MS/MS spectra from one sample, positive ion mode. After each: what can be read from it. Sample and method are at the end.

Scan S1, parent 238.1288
88.0394:100[C3H6NO2+] 89.0598:20[C4H9O2+] 91.0541:3 133.0859:11[C6H13O3+] 195.1227:18[C8H19O5+]
ID: Ion formula C9H20NO6+; adduct and structure open. Observed at 2.2 min.

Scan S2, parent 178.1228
90.9476:1 91.0543:11[C7H7+] 113.9634:1 119.0492:33[C8H7O+] 129.9528:2 131.9742:2 160.0759:1 160.1122:3[C11H14N+] 172.9522:2 178.1226:100[C11H16NO+ (precursor)]
ID: Ion formula C11H16NO+; adduct and structure open. Observed at 2.2 min.
Chance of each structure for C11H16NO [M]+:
- trimethyl(phenacyl)azanium, C[N+](C)(C)CC(=O)c1ccccc1: 0.51
- other: 0.49

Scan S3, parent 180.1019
97.9916:5 116.0019:3 120.0808:80[C8H10N+] 138.0914:49[C8H12NO+] 139.0514:9 162.0550:9 162.1276:3 180.1020:100[C10H14NO2+ (precursor)]
ID: Ion formula C10H14NO2+; adduct and structure open. Observed at 2.4 min.

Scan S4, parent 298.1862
87.0442:15[C4H7O2+] 89.0598:37[C4H9O2+] 103.0390:67[C4H7O3+] 121.0860:27[C5H13O3+] 131.0703:25[C6H11O3+] 133.0859:48[C6H13O3+] 147.0652:12[C6H11O4+] 207.1229:48[C9H19O5+] 235.1177:32[C10H19O6+] 253.1284:100[C10H21O7+]
ID: Ion C12H28NO7+, likely [M+NH4]+ of C12H24O7; structure open. Observed at 2.4 min.
Chance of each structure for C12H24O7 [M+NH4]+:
- CCOC(=O)COCCOCCOCCOCCO: 0.48
- other: 0.52

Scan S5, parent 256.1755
89.0597:100[C4H9O2+ (*CCOCCO)] 133.0858:70[C6H13O3+ (*CCOCCOCCO)] 151.0964:7[C6H15O4+ (*OCCOCCOCCO)] 177.1120:11[C8H17O4+ (*CCOCCOCCOCCO)] 195.1226:5[C8H19O5+ (*OCCOCCOCCOCCO)] 239.1488:76[C10H23O6+]
ID: C10H22O6, seen as [M+NH4]+; assigned to pentaethylene glycol, OCCOCCOCCOCCOCCO. Observed at 2.5 min.
Chance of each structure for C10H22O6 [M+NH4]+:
- pentaethylene glycol, OCCOCCOCCOCCOCCO: 0.91
- other: 0.09

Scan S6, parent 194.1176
107.0491:3[C7H7O+] 135.0441:45[C8H7O2+] 149.0598:16[C9H9O2+] 176.1069:2[C11H14NO+] 194.1175:100[C11H16NO2+ (precursor)]
ID: Ion formula C11H16NO2+; adduct and structure open. Observed at 2.5 min.

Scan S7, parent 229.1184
84.0445:60[C4H6NO+] 86.0965:7[C5H12N+] 116.0706:17[C5H10NO2+] 118.0863:52[C5H12NO2+] 138.0913:8[C8H12NO+] 155.1180:6[C8H15N2O+] 183.1129:100[C9H15N2O2+] 211.1263:3 229.1224:10
ID: Tentative: Pyroglutamylvaline (C10H16N2O4, [M+H]+), C(NC(=O)C1CCC(=O)N1)(C(=O)O)C(C)C, or a close isomer. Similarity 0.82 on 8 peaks. Observed at 2.5 min.

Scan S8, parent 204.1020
109.0648:2[C7H9O+] 118.0651:20[C8H8N+] 129.0545:2 139.9822:1 144.0808:15[C10H10N+] 145.0648:1 162.0919:1 169.0860:2 204.1020:100[C12H14NO2+ (precursor)]
ID: Ion formula C12H14NO2+; adduct and structure open. Observed at 2.5 min.

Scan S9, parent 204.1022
109.0648:1 118.0651:18[C8H8N+] 144.0807:15[C10H10N+] 162.0915:1 186.0916:1 204.1019:100[C12H14NO2+ (precursor)]
ID: Ion formula C12H14NO2+; adduct and structure open. Observed at 2.6 min.

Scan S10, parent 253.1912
81.0701:3[C6H9+] 95.0857:1 110.0600:1 114.0551:2[C5H8NO2+] 123.1168:44[C9H15+] 180.1019:40[C10H14NO2+] 191.0701:1 236.1649:2 253.1911:100[C14H25N2O2+ (precursor)]
ID: Ion C14H25N2O2+, likely [M+H]+ of C14H24N2O2; structure open. Observed at 2.8 min.
Chance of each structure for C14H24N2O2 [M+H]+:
- CC1CC(=O)N(C2CC(C)(C)NC(C)(C)C2)C1=O: 0.34
- 1-(2,2,6,6-tetramethylpiperidin-4-yl)piperidine-2,6-dione, CC1(C)CC(N2C(=O)CCCC2=O)CC(C)(C)N1: 0.15
- other: 0.51

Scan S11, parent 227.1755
83.0857:4[C6H11+] 100.1121:100[C6H14N+] 209.1649:31[C12H21N2O+] 227.1755:44[C12H23N2O2+ (precursor)]
ID: Ion formula C12H23N2O2+; adduct and structure open. Observed at 2.9 min.

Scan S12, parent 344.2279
87.0442:9[C4H7O2+] 89.0598:100[C4H9O2+ (*CCOCCO)] 133.0859:67[C6H13O3+ (*CCOCCOCCO)] 175.0963:4[C8H15O4+] 177.1122:20[C8H17O4+ (*CCOCCOCCOCCO)] 239.1488:4 283.1752:41[C12H27O7+ (*OCCOCCOCCOCCOCCOCCO)] 327.2014:19[C14H31O8+]
ID: C14H30O8, seen as [M+NH4]+; assigned to heptaethylene glycol, OCCOCCOCCOCCOCCOCCOCCO. Observed at 2.9 min.
Chance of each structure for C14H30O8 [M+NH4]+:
- heptaethylene glycol, OCCOCCOCCOCCOCCOCCOCCO: 0.95
- other: 0.05

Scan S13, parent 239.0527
84.9598:1 89.0598:23[C4H9O2+] 90.9769:2 95.0854:1 133.0860:12 175.0112:2 179.0709:1 184.0174:6 193.0221:1 239.0527:100[C9H12NaO6+ (precursor)]
ID: Ion C9H12NaO6+, likely [M+Na]+ of C9H12O6; structure open. This ion alone may not settle the call. Observed at 2.9 min.

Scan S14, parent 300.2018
89.0598:100[C4H9O2+ (*CCOCCO)] 133.0859:61[C6H13O3+ (*CCOCCOCCO)] 177.1121:19 195.1227:4 239.1489:4 283.1751:52[C12H27O7+]
ID: C12H26O7, seen as [M+NH4]+; assigned to Hexaethylene glycol, OCCOCCOCCOCCOCCOCCO. Class: Organooxygen compounds. Observed at 2.9 min.
Chance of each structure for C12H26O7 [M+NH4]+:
- Hexaethylene glycol, OCCOCCOCCOCCOCCOCCO: 0.95
- other: 0.05

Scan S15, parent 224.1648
91.0542:16[C7H7+] 105.0699:48[C8H9+] 113.9637:5 141.9587:4 159.9694:3 165.0911:100[C10H13O2+] 206.1173:4 224.1645:68[C13H22NO2+ (precursor)]
ID: Ion formula C13H22NO2+; adduct and structure open. Observed at 3.0 min.

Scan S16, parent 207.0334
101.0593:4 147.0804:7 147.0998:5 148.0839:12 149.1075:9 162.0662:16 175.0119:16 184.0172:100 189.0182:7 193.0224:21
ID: Not annotated. Observed at 3.1 min.

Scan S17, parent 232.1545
109.0648:3 123.0804:9[C8H11O+] 141.0910:44[C8H13O2+] 169.0860:100[C9H13O3+] 215.0916:35
ID: Ion formula C11H22NO4+; adduct and structure open. Observed at 3.2 min.

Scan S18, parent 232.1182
99.0805:3 109.0648:3 123.0804:9[C8H11O+] 141.0909:41[C8H13O2+] 169.0859:100[C9H13O3+] 215.0915:35[C10H15O5+]
ID: Ion formula C10H18NO5+; adduct and structure open. Observed at 3.2 min.

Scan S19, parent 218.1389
99.0441:25[C5H7O2+] 123.0804:7[C8H11O+] 127.0754:6[C7H11O2+] 137.0961:10[C9H13O+] 155.1067:12[C9H15O2+] 165.0910:27[C10H13O2+] 182.1175:7[C10H16NO2+] 183.1016:100[C10H15O3+] 184.0170:7 200.1279:9[C10H18NO3+]
ID: Ion formula C10H20NO4+; adduct and structure open. Observed at 3.2 min.

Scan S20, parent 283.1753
87.0440:5[C4H7O2+] 89.0597:100[C4H9O2+] 133.0859:56[C6H13O3+] 177.1123:11[C8H17O4+] 191.0690:5 225.0737:6 232.9281:8 237.0738:9 260.0530:7 265.1046:6
ID: Ion formula C12H27O7+; adduct and structure open. Class: Organooxygen compounds. May be an in-source fragment. Observed at 3.2 min.

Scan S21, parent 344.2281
89.0596:100[C4H9O2+ (*CCOCCO)] 133.0857:71[C6H13O3+ (*CCOCCOCCO)] 177.1119:17[C8H17O4+ (*CCOCCOCCOCCO)] 239.1487:3 283.1747:3 327.2011:32[C14H31O8+]
ID: C14H30O8, seen as [M+NH4]+; assigned to heptaethylene glycol, OCCOCCOCCOCCOCCOCCOCCO. Observed at 3.3 min.
Chance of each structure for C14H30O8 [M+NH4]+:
- heptaethylene glycol, OCCOCCOCCOCCOCCOCCOCCO: 0.96
- other: 0.04

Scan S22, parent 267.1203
123.0417:7[C5H8NaO2+] 161.0935:2[C9H14NaO+] 179.1043:20[C9H16NaO2+] 191.0682:3[C9H12NaO3+] 203.1034:2[C11H16NaO2+] 209.0784:33[C9H14NaO4+] 221.1139:4[C11H18NaO3+] 231.0993:1 249.1095:6[C12H18NaO4+] 267.1201:100[C12H20NaO5+ (precursor)]
ID: Ion C12H20NaO5+, likely [M+Na]+ of C12H20O5; structure open. Observed at 3.3 min.

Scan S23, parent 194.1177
107.0491:3[C7H7O+] 135.0440:49[C8H7O2+] 163.0755:2 170.9731:2 194.1175:100[C11H16NO2+ (precursor)]
ID: Ion formula C11H16NO2+; adduct and structure open. Observed at 3.5 min.

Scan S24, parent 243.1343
84.0445:50[C4H6NO+] 86.0966:78[C5H12N+] 109.0649:7[C7H9O+] 123.0805:6[C8H11O+] 129.0657:34[C5H9N2O2+] 132.1018:34[C6H14NO2+] 137.0597:8[C8H9O2+] 151.0757:6[C9H11O2+] 197.1286:100[C10H17N2O2+] 225.0755:7
ID: Ion C11H19N2O4+, likely [M+H]+ of C11H18N2O4; structure open. Class: Carboxylic acids and derivatives. Observed at 3.6 min.
Chance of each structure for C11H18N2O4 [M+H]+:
- 3-(5-butan-2-yl-3,6-dioxopiperazin-2-yl)propanoic acid, CCC(C)C1NC(=O)C(CCC(=O)O)NC1=O: 0.07
- PyroglutamylIsoleucine, CCC(C)C(NC(=O)C1CCC(=O)N1)C(=O)O: 0.06
- Pyroglutamylleucine, CC(C)CC(NC(=O)C1CCC(=O)N1)C(=O)O: 0.05
- other: 0.82

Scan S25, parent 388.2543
87.0442:4 89.0598:100[C4H9O2+ (*CCOCCO)] 133.0859:71[C6H13O3+ (*CCOCCOCCO)] 177.1121:21[C8H17O4+ (*CCOCCOCCOCCO)] 283.1751:4 327.2011:3 371.2277:28[C16H35O9+]
ID: C16H34O9, seen as [M+NH4]+; assigned to Octaethylene glycol, OCCOCCOCCOCCOCCOCCOCCOCCO. Class: Organooxygen compounds. Observed at 3.7 min.
Chance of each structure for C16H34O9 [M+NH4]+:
- Octaethylene glycol, OCCOCCOCCOCCOCCOCCOCCOCCO: 0.91
- other: 0.09

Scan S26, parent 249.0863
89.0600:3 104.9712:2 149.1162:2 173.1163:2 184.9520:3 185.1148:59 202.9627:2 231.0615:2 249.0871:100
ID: No confident match or formula. Observed at 3.7 min.

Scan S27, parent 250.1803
91.0543:53[C7H7+] 158.1177:25[C8H16NO2+] 250.1803:100[C15H24NO2+ (precursor)]
ID: Ion C15H24NO2+, likely [M]+ of C15H24NO2; structure open. Observed at 3.7 min.
Chance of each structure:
- C[N+](C)(CCCCCC(=O)O)Cc1ccccc1 as [M]+ (in silico): 0.21
- 8-(benzylamino)octanoic acid, O=C(O)CCCCCCCNCc1ccccc1 as [M+H]+: 0.03
- other: 0.76

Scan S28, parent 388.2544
87.0443:7[C4H7O2+] 89.0598:100[C4H9O2+ (*CCOCCO)] 133.0860:68[C6H13O3+ (*CCOCCOCCO)] 177.1120:21[C8H17O4+ (*CCOCCOCCOCCO)] 221.1385:4 327.2016:5[C14H31O8+ (*OCCOCCOCCOCCOCCOCCOCCO)] 371.2274:28[C16H35O9+]
ID: C16H34O9, seen as [M+NH4]+; assigned to Octaethylene glycol, OCCOCCOCCOCCOCCOCCOCCOCCO. Observed at 3.8 min.
Chance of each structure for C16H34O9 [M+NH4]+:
- Octaethylene glycol, OCCOCCOCCOCCOCCOCCOCCOCCO: 0.91
- other: 0.09

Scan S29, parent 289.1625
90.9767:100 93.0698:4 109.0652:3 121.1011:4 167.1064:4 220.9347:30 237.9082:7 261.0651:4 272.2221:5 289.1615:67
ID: Unassigned. Observed at 3.8 min.

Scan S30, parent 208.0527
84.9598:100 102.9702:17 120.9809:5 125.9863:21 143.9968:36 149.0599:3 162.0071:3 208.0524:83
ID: No annotation. Observed at 4.0 min.

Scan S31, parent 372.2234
87.0443:12[C4H7O2+] 89.0598:100[C4H9O2+] 103.0391:17[C4H7O3+] 104.1070:8 133.0859:74[C6H13O3+] 140.0682:23 143.9680:7 177.1126:17[C8H17O4+] 239.1482:11[C10H23O6+] 327.2019:43[C14H31O8+]
ID: Ion C15H34NO9+, likely [M+NH4]+ of C15H30O9; structure open. Observed at 4.1 min.
Chance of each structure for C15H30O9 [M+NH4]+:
- O=C(O)CCOCCOCCOCCOCCOCCOCCO: 0.43
- COC(=O)COCCOCCOCCOCCOCCOCCO: 0.09
- other: 0.48

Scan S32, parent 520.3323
87.0443:11[C4H7O2+] 89.0598:100[C4H9O2+ (*CCOCCO)] 133.0860:72[C6H13O3+ (*CCOCCOCCO)] 164.1430:4 177.1120:23[C8H17O4+ (*CCOCCOCCOCCO)] 230.0303:5 459.2800:25[C20H43O11+ (*OCCOCCOCCOCCOCCOCCOCCOCCOCCOCCO)]
ID: C22H46O12, seen as [M+NH4]+; assigned to undecaethylene glycol, OCCOCCOCCOCCOCCOCCOCCOCCOCCOCCOCCO. Class: Organooxygen compounds. Observed at 4.1 min.
Chance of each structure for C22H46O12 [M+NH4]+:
- undecaethylene glycol, OCCOCCOCCOCCOCCOCCOCCOCCOCCOCCOCCO: 0.94
- other: 0.06

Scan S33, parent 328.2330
87.0442:6[C4H7O2+] 89.0598:98[C4H9O2+] 131.0704:3 133.0859:100[C6H13O3+] 177.1122:12[C8H17O4+] 221.1391:6 239.1490:28[C10H23O6+] 311.2063:24[C14H31O7+]
ID: Ion C14H34NO7+, likely [M+NH4]+ of C14H30O7; structure open. Class: Organooxygen compounds. Observed at 4.1 min.
Chance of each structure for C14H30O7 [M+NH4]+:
- CCOCCOCCOCCOCCOCCOCCO: 0.48
- CCC(O)COCCOCCOCCOCCOCCO: 0.03
- other: 0.49

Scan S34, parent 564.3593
87.0442:10[C4H7O2+] 89.0598:100[C4H9O2+] 133.0860:69[C6H13O3+] 177.1121:23[C8H17O4+] 221.1387:3[C10H21O5+] 503.3065:15[C22H47O12+]
ID: Formula C24H50O13, ion [M+NH4]+. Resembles dodecaethylene glycol (OCCOCCOCCOCCOCCOCCOCCOCCOCCOCCOCCOCCO) but not peak for peak; possibly an isomer. Observed at 4.3 min.

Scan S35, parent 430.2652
87.0442:10[C4H7O2+] 89.0598:100[C4H9O2+] 103.0387:5[C4H7O3+] 113.0595:6[C6H9O2+] 133.0859:79[C6H13O3+] 177.1122:23[C8H17O4+] 221.1382:5[C10H21O5+] 283.1745:4 327.2017:79[C14H31O8+] 395.2277:4
ID: Ion C18H40NO10+, likely [M+NH4]+ of C18H36O10; structure open. Observed at 4.3 min.
Chance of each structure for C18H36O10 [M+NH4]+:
- COC(=O)CCOCCOCCOCCOCCOCCOCCOCCO: 0.10
- O=C(O)CCCOCCOCCOCCOCCOCCOCCOCCO (in silico): 0.06
- CC(=O)C(O)COCCOCCOCCOCCOCCOCCOCCO (in silico): 0.03
- other: 0.81

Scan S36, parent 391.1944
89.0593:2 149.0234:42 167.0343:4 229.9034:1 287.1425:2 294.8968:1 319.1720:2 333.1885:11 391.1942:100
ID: No confident match or formula. Observed at 4.4 min.

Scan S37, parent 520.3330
87.0441:10[C4H7O2+] 89.0598:100[C4H9O2+ (*CCOCCO)] 131.0702:3[C6H11O3+] 133.0860:73[C6H13O3+ (*CCOCCOCCO)] 177.1122:17[C8H17O4+ (*CCOCCOCCOCCO)] 221.1390:4[C10H21O5+ (*CCOCCOCCOCCOCCO)] 503.3048:13[C22H47O12+]
ID: [M+NH4]+, C22H46O12, OCCOCCOCCOCCOCCOCCOCCOCCOCCOCCOCCO, undecaethylene glycol [level 2]. Observed at 4.4 min.

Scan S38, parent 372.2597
87.0441:9[C4H7O2+] 89.0598:100[C4H9O2+] 131.0704:4 133.0859:64[C6H13O3+] 175.0962:3 177.1121:25[C8H17O4+] 283.1756:26[C12H27O7+] 304.0161:3 355.2320:16[C16H35O8+]
ID: Ion C16H38NO8+, likely [M+NH4]+ of C16H34O8; structure open. Observed at 4.4 min.

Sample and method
Mass spectrometer: Q Exactive
Run type: blank
Dataset: DOM - Patagonia Fjord
Tags: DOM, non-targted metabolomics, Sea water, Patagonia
